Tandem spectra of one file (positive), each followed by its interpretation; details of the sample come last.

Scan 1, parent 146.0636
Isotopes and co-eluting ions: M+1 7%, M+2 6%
m/z 55.055 (I=61.6) <C4H7+ loss of C2H5NOS>
m/z 61.011 (I=64.6) <C2H5S+ loss of C4H7NO>
m/z 65.006 (I=21.3) <CH5OS+ loss of C5H7N>
m/z 75.027 (I=10.4) <C3H7S+ loss of C3H5NO>
m/z 81.034 (I=11.0) <C5H5O+ loss of CH7NS>
m/z 82.065 (I=59.9) <C5H8N+ loss of CH4OS>
m/z 86.032 (I=21.6)
m/z 87.026 (I=55.5) <C4H7S+ loss of C2H5NO>
m/z 98.060 (I=46.7) <C5H8NO+ loss of CH4S>
m/z 101.042 (I=61.7) <C5H9S+ loss of CH3NO>
m/z 121.967 (I=7.1)
m/z 122.970 (I=7.3)
m/z 129.037 (I=10.2) <C6H9OS+ loss of NH3>
m/z 146.063 (I=100.0) <C6H12NOS+ (precursor)>
What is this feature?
Composition C6H12NOS+; not identified further. Retention time: 3.2 min. Energy setting: 30.

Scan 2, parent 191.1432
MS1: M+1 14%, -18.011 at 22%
m/z 105.070 (I=12.2) <C8H9+ loss of C5H10O>
m/z 107.086 (I=17.5) <C8H11+ loss of C5H8O>
m/z 109.101 (I=9.8) <C8H13+ loss of C5H6O>
m/z 119.086 (I=12.2) <C9H11+ loss of C4H8O>
m/z 121.101 (I=12.8) <C9H13+ loss of C4H6O>
m/z 131.086 (I=26.3) <C10H11+ loss of C3H8O>
m/z 133.101 (I=100.0) <C10H13+ loss of C3H6O>
m/z 135.080 (I=13.8) <C9H11O+ loss of C4H8>
m/z 145.101 (I=19.6) <C11H13+ loss of C2H6O>
m/z 147.117 (I=13.1) <C11H15+ loss of C2H4O>
m/z 149.133 (I=33.4) <C11H17+ loss of C2H2O>
m/z 158.109 (I=9.5)
m/z 173.133 (I=82.0) <C13H17+ loss of H2O>
m/z 191.143 (I=71.3) <C13H19O+ (precursor)>
What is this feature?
Composition C13H19O+; not identified further. Retention time: 3.2 min. Energy setting: 30.

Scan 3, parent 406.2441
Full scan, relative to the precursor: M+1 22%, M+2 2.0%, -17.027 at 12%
m/z 83.049 (I=16.5) <C5H7O+>
m/z 109.065 (I=19.6) <C7H9O+>
m/z 109.101 (I=16.1) <C8H13+>
m/z 121.101 (I=18.9) <C9H13+>
m/z 133.101 (I=35.9) <C10H13+>
m/z 147.117 (I=16.9) <C11H15+>
m/z 149.133 (I=16.3) <C11H17+>
m/z 153.091 (I=19.4) <C9H13O2+>
m/z 167.143 (I=15.7) <C11H19O+>
m/z 173.133 (I=34.7) <C13H17+>
m/z 191.143 (I=52.4) <C13H19O+>
m/z 209.154 (I=100.0) <C13H21O2+>
m/z 227.165 (I=13.5) <C13H23O3+>
m/z 388.235 (I=13.0)
What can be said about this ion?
Ion C19H36NO8+, likely [M+NH4]+ of C19H32O8; structure open. Class: Prenol lipids. Retention time: 3.2 min. Energy setting: 30.

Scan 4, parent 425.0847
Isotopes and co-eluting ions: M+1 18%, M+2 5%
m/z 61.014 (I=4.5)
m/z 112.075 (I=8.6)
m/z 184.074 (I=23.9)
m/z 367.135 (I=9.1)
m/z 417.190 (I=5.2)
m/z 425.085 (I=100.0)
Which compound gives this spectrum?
Not annotated. Retention time: 3.2 min. Energy setting: 30.

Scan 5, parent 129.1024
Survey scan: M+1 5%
m/z 55.055 (I=2.2) <C4H7+ loss of C2H6N2O>
m/z 57.045 (I=33.2) <C2H5N2+ loss of C4H8O>
m/z 61.011 (I=5.1)
m/z 83.060 (I=7.2) <C4H7N2+ loss of C2H6O>
m/z 85.065 (I=2.4) <C5H9O+ loss of CH4N2>
m/z 111.092 (I=26.1) <C6H11N2+ loss of H2O>
m/z 129.102 (I=100.0) <C6H13N2O+ (precursor)>
Identity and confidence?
Composition C6H13N2O+; not identified further. Retention time: 3.2 min. Energy setting: 30.

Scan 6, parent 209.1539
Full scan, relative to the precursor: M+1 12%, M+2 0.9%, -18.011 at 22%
m/z 55.055 (I=34.6) <C4H7+>
m/z 83.049 (I=79.8) <C5H7O+>
m/z 83.086 (I=36.5) <C6H11+>
m/z 107.086 (I=23.9) <C8H11+>
m/z 109.065 (I=51.4) <C7H9O+>
m/z 109.101 (I=32.2) <C8H13+>
m/z 121.101 (I=23.9) <C9H13+ loss of C4H8O2>
m/z 125.096 (I=37.1) <C8H13O+ loss of C5H8O>
m/z 133.102 (I=27.6) <C10H13+ loss of C3H8O2>
m/z 151.112 (I=55.6) <C10H15O+ loss of C3H6O>
m/z 153.091 (I=33.1) <C9H13O2+ loss of C4H8>
m/z 167.143 (I=83.9) <C11H19O+ loss of C2H2O>
m/z 191.143 (I=29.9) <C13H19O+ loss of H2O>
m/z 209.154 (I=100.0) <C13H21O2+ (precursor)>
What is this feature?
Composition C13H21O2+; not identified further. Retention time: 3.2 min. Energy setting: 30.

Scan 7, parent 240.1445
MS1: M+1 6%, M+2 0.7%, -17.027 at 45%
m/z 61.029 (I=5.1) <C2H5O2+>
m/z 69.034 (I=6.5) <C4H5O+>
m/z 85.029 (I=100.0) <C4H5O2+>
m/z 91.039 (I=9.8) <C3H7O3+>
m/z 97.029 (I=18.1) <C5H5O2+>
m/z 99.044 (I=4.0) <C5H7O2+>
m/z 109.028 (I=5.0) <C6H5O2+>
m/z 127.039 (I=34.8) <C6H7O3+>
m/z 145.050 (I=82.5) <C6H9O4+ loss of C3H13NO2>
m/z 163.060 (I=24.8) <C6H11O5+ loss of C3H11NO>
What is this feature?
Ion C9H22NO6+, likely [M+NH4]+ of C9H18O6; structure open. Class: Organooxygen compounds. Retention time: 3.3 min. Energy setting: 30.
Possible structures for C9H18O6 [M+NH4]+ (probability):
39% 2-(hydroxymethyl)-6-propan-2-yloxyoxane-3,4,5-triol, CC(C)OC1OC(CO)C(O)C(O)C1O
22% 2-(hydroxymethyl)-6-propoxyoxane-3,4,5-triol, CCCOC1OC(CO)C(O)C(O)C1O
39% something else

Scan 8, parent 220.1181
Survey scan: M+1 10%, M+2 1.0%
m/z 72.045 (I=6.7) <C3H6NO+>
m/z 85.065 (I=5.5) <C5H9O+>
m/z 90.055 (I=100.0) <C3H8NO2+>
m/z 98.024 (I=6.4) <C4H4NO2+>
m/z 103.076 (I=8.3) <C5H11O2+ from *C(O)C(C)(C)CO>
m/z 116.034 (I=13.8) <C4H6NO3+ from *C(=O)NCCC(=O)O>
m/z 124.076 (I=7.9) <C7H10NO+ loss of C2H8O4>
m/z 142.086 (I=4.6) <C7H12NO2+ loss of C2H6O3>
m/z 184.097 (I=27.4) <C9H14NO3+ loss of 2 H2O>
m/z 202.108 (I=42.9) <C9H16NO4+ loss of H2O>
m/z 220.118 (I=72.5) <C9H18NO5+ (precursor)>
What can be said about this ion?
C9H17NO5, seen as [M+H]+. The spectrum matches pantothenic acid, CC(C)(CO)C(O)C(=O)NCCC(=O)O (MSI level 2). Retention time: 3.3 min. Energy setting: 30.

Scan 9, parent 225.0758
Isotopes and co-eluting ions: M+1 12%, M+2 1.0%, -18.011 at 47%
m/z 91.054 (I=6.7) <C7H7+ benzyl/tropylium>
m/z 119.049 (I=24.9) <C8H7O+>
m/z 147.044 (I=30.6) <C9H7O2+ coumaroyl acylium>
m/z 175.039 (I=77.3) <C10H7O3+ loss of CH6O2>
m/z 192.042 (I=17.6) <C10H8O4+•>
m/z 207.066 (I=100.0) <C11H11O4+ loss of H2O>
Best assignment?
Level 2: Sinapic acid | C11H12O5 | [M+H]+ | COc1cc(C=CC(=O)O)cc(OC)c1O. Compound class: Cinnamic acids and derivatives. Retention time: 3.3 min. Energy setting: 30.

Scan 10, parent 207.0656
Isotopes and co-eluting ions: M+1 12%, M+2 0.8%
m/z 91.054 (I=20.2) <C7H7+>
m/z 95.086 (I=17.5)
m/z 119.049 (I=55.7) <C8H7O+ loss of C3H4O3>
m/z 123.081 (I=12.9) <C8H11O+ loss of C3O3>
m/z 147.044 (I=55.9) <C9H7O2+ loss of C2H4O2>
m/z 149.096 (I=7.6)
m/z 157.040 (I=7.5)
m/z 161.133 (I=4.1)
m/z 175.039 (I=100.0) <C10H7O3+ loss of CH4O>
m/z 179.070 (I=5.7) <C10H11O3+ loss of CO>
m/z 189.128 (I=5.6)
m/z 192.042 (I=21.3) <C10H8O4+•>
m/z 207.066 (I=68.1) <C11H11O4+ (precursor)>
Annotation?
Composition C11H11O4+; not identified further. Class: Cinnamic acids and derivatives. Retention time: 3.3 min. Energy setting: 30.

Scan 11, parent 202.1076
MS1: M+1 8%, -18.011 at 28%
m/z 57.070 (I=5.0) <C4H9+>
m/z 69.070 (I=6.5) <C5H9+>
m/z 72.045 (I=12.1) <C3H6NO+>
m/z 73.029 (I=8.8) <C3H5O2+>
m/z 95.049 (I=6.2) <C6H7O+>
m/z 98.024 (I=17.9) <C4H4NO2+>
m/z 100.039 (I=10.1) <C4H6NO2+>
m/z 116.034 (I=25.9) <C4H6NO3+ loss of C5H10O>
m/z 124.076 (I=17.6) <C7H10NO+ loss of C2H6O3>
m/z 142.086 (I=24.0) <C7H12NO2+ loss of C2H4O2>
m/z 160.097 (I=13.5) <C7H14NO3+ loss of C2H2O>
m/z 174.113 (I=5.6) <C8H16NO3+ loss of CO>
m/z 184.097 (I=33.8) <C9H14NO3+ loss of H2O>
m/z 202.108 (I=100.0) <C9H16NO4+ (precursor)>
What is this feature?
Composition C9H16NO4+; not identified further. Class: Organooxygen compounds. Retention time: 3.3 min. Energy setting: 30.

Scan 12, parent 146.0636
m/z 55.055 (I=66.3) <C4H7+ loss of C2H5NOS>
m/z 61.011 (I=67.1) <C2H5S+ loss of C4H7NO>
m/z 65.006 (I=25.2) <CH5OS+ loss of C5H7N>
m/z 75.026 (I=9.8) <C3H7S+ loss of C3H5NO>
m/z 81.033 (I=21.1) <C5H5O+ loss of CH7NS>
m/z 82.065 (I=55.6) <C5H8N+ loss of CH4OS>
m/z 86.032 (I=9.2)
m/z 87.026 (I=55.7) <C4H7S+ loss of C2H5NO>
m/z 98.060 (I=37.3) <C5H8NO+ loss of CH4S>
m/z 101.042 (I=49.4) <C5H9S+ loss of CH3NO>
m/z 122.969 (I=7.3)
m/z 128.070 (I=6.6)
m/z 129.037 (I=10.4) <C6H9OS+ loss of NH3>
m/z 146.063 (I=100.0) <C6H12NOS+ (precursor)>
Which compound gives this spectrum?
Composition C6H12NOS+; not identified further. Class: Sulfoxides. Retention time: 3.3 min. Energy setting: 30.

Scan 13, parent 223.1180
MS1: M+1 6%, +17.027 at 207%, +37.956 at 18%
m/z 61.029 (I=9.1) <C2H5O2+>
m/z 69.034 (I=10.8) <C4H5O+>
m/z 85.029 (I=100.0) <C4H5O2+>
m/z 87.044 (I=6.2) <C4H7O2+>
m/z 90.055 (I=6.8)
m/z 91.039 (I=8.1) <C3H7O3+>
m/z 92.059 (I=4.6)
m/z 97.029 (I=17.5) <C5H5O2+>
m/z 109.029 (I=6.7) <C6H5O2+>
m/z 127.039 (I=25.7) <C6H7O3+ loss of C3H12O3>
m/z 137.096 (I=10.6)
m/z 145.050 (I=30.0) <C6H9O4+ loss of C3H10O2>
m/z 163.112 (I=5.4)
m/z 205.116 (I=7.9)
What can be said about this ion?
Ion C9H19O6+, likely [M+H]+ of C9H18O6; structure open. Class: Organooxygen compounds. Retention time: 3.3 min. Energy setting: 30.
Possible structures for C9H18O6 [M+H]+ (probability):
14% 2-(hydroxymethyl)-6-propan-2-yloxyoxane-3,4,5-triol, CC(C)OC1OC(CO)C(O)C(O)C1O
6% 2-(hydroxymethyl)-6-propoxyoxane-3,4,5-triol, CCCOC1OC(CO)C(O)C(O)C1O
80% something else

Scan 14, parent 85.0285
m/z 55.018 (I=5.6) <C3H3O+ loss of CH2O>
m/z 57.034 (I=28.2) <C3H5O+ loss of CO>
m/z 68.050 (I=2.6)
m/z 85.029 (I=100.0) <C4H5O2+ (precursor)>
Identity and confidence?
Composition C4H5O2+; not identified further. Retention time: 3.3 min. Energy setting: 30.

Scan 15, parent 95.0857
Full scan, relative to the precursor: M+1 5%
m/z 55.055 (I=23.7) <C4H7+ loss of C3H4>
m/z 65.039 (I=5.3) <C5H5+ loss of C2H6>
m/z 67.054 (I=79.9) <C5H7+ loss of C2H4>
m/z 93.070 (I=13.5)
m/z 95.086 (I=100.0) <C7H11+ (precursor)>
What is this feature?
Composition C7H11+; not identified further. Retention time: 3.3 min. Energy setting: 30.

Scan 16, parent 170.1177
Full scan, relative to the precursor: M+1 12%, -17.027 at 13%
m/z 55.055 (I=31.4) <C4H7+>
m/z 67.054 (I=19.7) <C5H7+>
m/z 79.054 (I=27.1) <C6H7+ loss of C3H9NO2>
m/z 83.086 (I=67.5) <C6H11+ loss of C3H5NO2>
m/z 93.070 (I=16.8) <C7H9+ loss of C2H7NO2>
m/z 97.101 (I=95.2) <C7H13+ loss of C2H3NO2>
m/z 107.086 (I=83.7) <C8H11+ loss of CH5NO2>
m/z 124.112 (I=45.2) <C8H14N+ loss of CH2O2>
m/z 125.096 (I=100.0) <C8H13O+ loss of CH3NO>
m/z 135.081 (I=42.9) <C9H11O+ loss of H2O + NH3>
m/z 142.123 (I=40.5) <C8H16NO+ loss of CO>
m/z 152.071 (I=40.4)
m/z 153.091 (I=18.9) <C9H13O2+ loss of NH3>
m/z 170.118 (I=78.3) <C9H16NO2+ (precursor)>
What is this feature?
Composition C9H16NO2+; not identified further. Retention time: 3.3 min. Energy setting: 30.

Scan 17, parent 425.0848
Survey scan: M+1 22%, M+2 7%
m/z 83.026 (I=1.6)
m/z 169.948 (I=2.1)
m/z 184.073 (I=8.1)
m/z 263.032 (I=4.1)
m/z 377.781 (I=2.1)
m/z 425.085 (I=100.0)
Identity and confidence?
Unassigned. Retention time: 3.3 min. Energy setting: 30.

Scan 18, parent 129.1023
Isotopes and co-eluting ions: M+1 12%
m/z 57.045 (I=35.0) <C2H5N2+ loss of C4H8O>
m/z 61.011 (I=4.7)
m/z 83.060 (I=7.0) <C4H7N2+ loss of C2H6O>
m/z 85.065 (I=3.2) <C5H9O+ loss of CH4N2>
m/z 111.092 (I=24.5) <C6H11N2+ loss of H2O>
m/z 129.102 (I=100.0) <C6H13N2O+ (precursor)>
Best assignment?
Composition C6H13N2O+; not identified further. Retention time: 3.3 min. Energy setting: 30.

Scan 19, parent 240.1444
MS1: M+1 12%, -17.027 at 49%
m/z 61.029 (I=8.1) <C2H5O2+>
m/z 69.034 (I=5.5) <C4H5O+>
m/z 85.029 (I=100.0) <C4H5O2+>
m/z 91.039 (I=11.8) <C3H7O3+>
m/z 97.029 (I=17.7) <C5H5O2+>
m/z 109.028 (I=8.3) <C6H5O2+>
m/z 127.039 (I=37.9) <C6H7O3+>
m/z 145.050 (I=82.3) <C6H9O4+ loss of C3H13NO2>
m/z 163.061 (I=29.2) <C6H11O5+ loss of C3H11NO>
What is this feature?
Ion C9H22NO6+, likely [M+NH4]+ of C9H18O6; structure open. Class: Organooxygen compounds. Retention time: 3.3 min. Energy setting: 30.
Possible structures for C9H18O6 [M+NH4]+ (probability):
39% 2-(hydroxymethyl)-6-propan-2-yloxyoxane-3,4,5-triol, CC(C)OC1OC(CO)C(O)C(O)C1O
22% 2-(hydroxymethyl)-6-propoxyoxane-3,4,5-triol, CCCOC1OC(CO)C(O)C(O)C1O
39% something else

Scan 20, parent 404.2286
m/z 85.029 (I=5.2) <C4H5O2+>
m/z 175.039 (I=21.7) <C10H7O3+>
m/z 189.128 (I=6.6) <C13H17O+>
m/z 207.066 (I=100.0) <C11H11O4+>
m/z 207.138 (I=19.1) <C13H19O2+>
m/z 225.076 (I=39.5)
Identity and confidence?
Ion C19H34NO8+, likely [M+NH4]+ of C19H30O8; structure open. Retention time: 3.3 min. Energy setting: 30.

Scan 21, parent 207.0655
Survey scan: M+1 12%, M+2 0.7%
m/z 91.054 (I=17.2) <C7H7+>
m/z 95.086 (I=13.0)
m/z 119.049 (I=49.9) <C8H7O+ loss of C3H4O3>
m/z 123.081 (I=10.7) <C8H11O+ loss of C3O3>
m/z 147.044 (I=54.9) <C9H7O2+ loss of C2H4O2>
m/z 149.096 (I=5.2)
m/z 157.040 (I=6.8)
m/z 175.039 (I=100.0) <C10H7O3+ loss of CH4O>
m/z 179.070 (I=5.5) <C10H11O3+ loss of CO>
m/z 192.042 (I=20.7) <C10H8O4+•>
m/z 207.066 (I=62.1) <C11H11O4+ (precursor)>
What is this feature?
Composition C11H11O4+; not identified further. Possibly formed in the source. Retention time: 3.3 min. Energy setting: 30.

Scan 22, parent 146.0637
m/z 55.055 (I=66.7) <C4H7+ loss of C2H5NOS>
m/z 61.011 (I=66.2) <C2H5S+ loss of C4H7NO>
m/z 65.006 (I=22.8) <CH5OS+ loss of C5H7N>
m/z 70.065 (I=15.0) <C4H8N+ loss of C2H4OS>
m/z 75.026 (I=13.3) <C3H7S+ loss of C3H5NO>
m/z 81.034 (I=22.8) <C5H5O+ loss of CH7NS>
m/z 82.065 (I=52.8) <C5H8N+ loss of CH4OS>
m/z 87.026 (I=53.5) <C4H7S+ loss of C2H5NO>
m/z 98.060 (I=47.2) <C5H8NO+ loss of CH4S>
m/z 100.076 (I=7.5) <C5H10NO+ loss of CH2S>
m/z 101.042 (I=53.8) <C5H9S+ loss of CH3NO>
m/z 128.107 (I=14.4)
m/z 129.037 (I=15.7) <C6H9OS+ loss of NH3>
m/z 146.063 (I=100.0) <C6H12NOS+ (precursor)>
What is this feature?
Composition C6H12NOS+; not identified further. Class: Sulfoxides. Retention time: 3.3 min. Energy setting: 30.

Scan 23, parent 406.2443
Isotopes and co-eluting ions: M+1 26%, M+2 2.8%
m/z 109.065 (I=19.9) <C7H9O+>
m/z 109.101 (I=16.5) <C8H13+>
m/z 121.101 (I=15.1) <C9H13+>
m/z 133.101 (I=33.5) <C10H13+>
m/z 147.117 (I=13.9) <C11H15+>
m/z 151.112 (I=14.6) <C10H15O+>
m/z 153.091 (I=16.1) <C9H13O2+>
m/z 167.143 (I=17.2) <C11H19O+>
m/z 173.133 (I=27.6) <C13H17+>
m/z 191.143 (I=50.7) <C13H19O+>
m/z 207.065 (I=19.0) <C11H11O4+>
m/z 209.071 (I=16.7)
m/z 209.154 (I=100.0) <C13H21O2+>
m/z 227.165 (I=16.6) <C13H23O3+>
Best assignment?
Ion C19H36NO8+, likely [M+NH4]+ of C19H32O8; structure open. Class: Prenol lipids. Retention time: 3.3 min. Energy setting: 30.

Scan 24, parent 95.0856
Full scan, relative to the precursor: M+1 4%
m/z 55.055 (I=21.6) <C4H7+ loss of C3H4>
m/z 65.039 (I=3.2) <C5H5+ loss of C2H6>
m/z 67.054 (I=73.5) <C5H7+ loss of C2H4>
m/z 93.070 (I=11.9)
m/z 95.086 (I=100.0) <C7H11+ (precursor)>
Which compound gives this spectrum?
Composition C7H11+; not identified further. Retention time: 3.3 min. Energy setting: 30.

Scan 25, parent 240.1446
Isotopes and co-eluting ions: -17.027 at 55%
m/z 61.029 (I=6.1) <C2H5O2+>
m/z 69.034 (I=6.6) <C4H5O+>
m/z 85.029 (I=100.0) <C4H5O2+>
m/z 87.044 (I=4.5) <C4H7O2+>
m/z 91.039 (I=9.7) <C3H7O3+>
m/z 97.029 (I=20.8) <C5H5O2+>
m/z 109.028 (I=7.1) <C6H5O2+>
m/z 127.039 (I=36.0) <C6H7O3+>
m/z 145.050 (I=80.7) <C6H9O4+ loss of C3H13NO2>
m/z 163.061 (I=24.7) <C6H11O5+ loss of C3H11NO>
m/z 194.057 (I=8.1)
m/z 194.081 (I=16.3)
m/z 213.754 (I=12.0)
What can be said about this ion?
Ion C9H22NO6+, likely [M+NH4]+ of C9H18O6; structure open. Class: Organooxygen compounds. Retention time: 3.4 min. Energy setting: 30.
Possible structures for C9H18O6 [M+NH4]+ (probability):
38% 2-(hydroxymethyl)-6-propan-2-yloxyoxane-3,4,5-triol, CC(C)OC1OC(CO)C(O)C(O)C1O
22% 2-(hydroxymethyl)-6-propoxyoxane-3,4,5-triol, CCCOC1OC(CO)C(O)C(O)C1O
40% something else

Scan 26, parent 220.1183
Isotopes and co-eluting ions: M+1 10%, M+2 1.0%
m/z 72.045 (I=8.2) <C3H6NO+>
m/z 85.065 (I=5.2) <C5H9O+>
m/z 90.055 (I=100.0) <C3H8NO2+>
m/z 98.024 (I=7.9) <C4H4NO2+>
m/z 103.076 (I=8.1) <C5H11O2+ from *C(O)C(C)(C)CO>
m/z 116.034 (I=15.2) <C4H6NO3+ from *C(=O)NCCC(=O)O>
m/z 124.076 (I=7.5) <C7H10NO+ loss of C2H8O4>
m/z 142.086 (I=6.1) <C7H12NO2+ loss of C2H6O3>
m/z 184.097 (I=24.5) <C9H14NO3+ loss of 2 H2O>
m/z 202.108 (I=40.4) <C9H16NO4+ loss of H2O>
m/z 220.118 (I=58.3) <C9H18NO5+ (precursor)>
Which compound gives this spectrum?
Neutral formula C9H17NO5 ([M+H]+); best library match pantothenic acid, SMILES C(O)(C(=O)NCCC(=O)O)C(C)(C)CO. Isomers are not excluded. (Organic oxygen compounds / Organooxygen compounds). Retention time: 3.4 min. Energy setting: 30.

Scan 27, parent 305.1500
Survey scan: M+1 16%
m/z 136.076 (I=62.5) <C8H10NO+>
m/z 152.071 (I=25.7) <C8H10NO2+>
m/z 164.071 (I=100.0) <C9H10NO2+>
m/z 170.081 (I=6.2) <C8H12NO3+>
m/z 182.081 (I=22.5) <C9H12NO3+>
m/z 287.139 (I=9.0) <C16H19N2O3+ loss of H2O>
Identity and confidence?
Composition C16H21N2O4+; not identified further. Class: Pyridines and derivatives. Retention time: 3.4 min. Energy setting: 30.

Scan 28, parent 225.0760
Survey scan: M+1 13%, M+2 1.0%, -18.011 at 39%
m/z 119.049 (I=17.2) <C8H7O+>
m/z 147.044 (I=22.8) <C9H7O2+ coumaroyl acylium>
m/z 175.039 (I=66.6) <C10H7O3+ loss of CH6O2>
m/z 192.042 (I=13.0) <C10H8O4+•>
m/z 207.066 (I=100.0) <C11H11O4+ loss of H2O>
Best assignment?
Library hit: Sinapic acid; C11H12O5; [M+H]+; COc1cc(C=CC(=O)O)cc(OC)c1O. Class: Phenylpropanoids and polyketides / Cinnamic acids and derivatives. Retention time: 3.4 min. Energy setting: 30.

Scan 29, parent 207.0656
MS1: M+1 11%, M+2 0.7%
m/z 91.054 (I=14.3) <C7H7+>
m/z 95.086 (I=16.6)
m/z 119.049 (I=45.0) <C8H7O+ loss of C3H4O3>
m/z 123.081 (I=14.1) <C8H11O+ loss of C3O3>
m/z 147.044 (I=50.4) <C9H7O2+ loss of C2H4O2>
m/z 149.096 (I=8.5)
m/z 157.040 (I=5.9)
m/z 161.133 (I=4.6)
m/z 175.039 (I=100.0) <C10H7O3+ loss of CH4O>
m/z 179.071 (I=5.2) <C10H11O3+ loss of CO>
m/z 189.128 (I=5.6)
m/z 192.042 (I=18.3) <C10H8O4+•>
m/z 207.066 (I=67.8) <C11H11O4+ (precursor)>
What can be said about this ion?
Composition C11H11O4+; not identified further. Possibly formed in the source. Retention time: 3.4 min. Energy setting: 30.

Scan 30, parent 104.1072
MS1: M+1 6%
m/z 58.065 (I=2.3) <C3H8N+ dimethyliminium>
m/z 60.081 (I=24.9) <C3H10N+ protonated trimethylamine>
m/z 62.929 (I=1.0)
m/z 104.107 (I=100.0) <C5H14NO+ (precursor)>
Which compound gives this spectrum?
Best structure, with high confidence: Choline, C[N+](C)(C)CCO (C5H14NO, [M]+). Class: Organonitrogen compounds. Retention time: 3.4 min. Energy setting: 30.
Possible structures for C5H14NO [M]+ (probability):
93% Choline, C[N+](C)(C)CCO
7% something else

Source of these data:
Source: Arabidopsis thaliana
Acquired on: Thermo Q Exactive HF hybrid Orbitrap
Method: HILIC amide, positive mode
Material: plant tissue
Study: Arabidopsis Nit1 knockout metabolomics
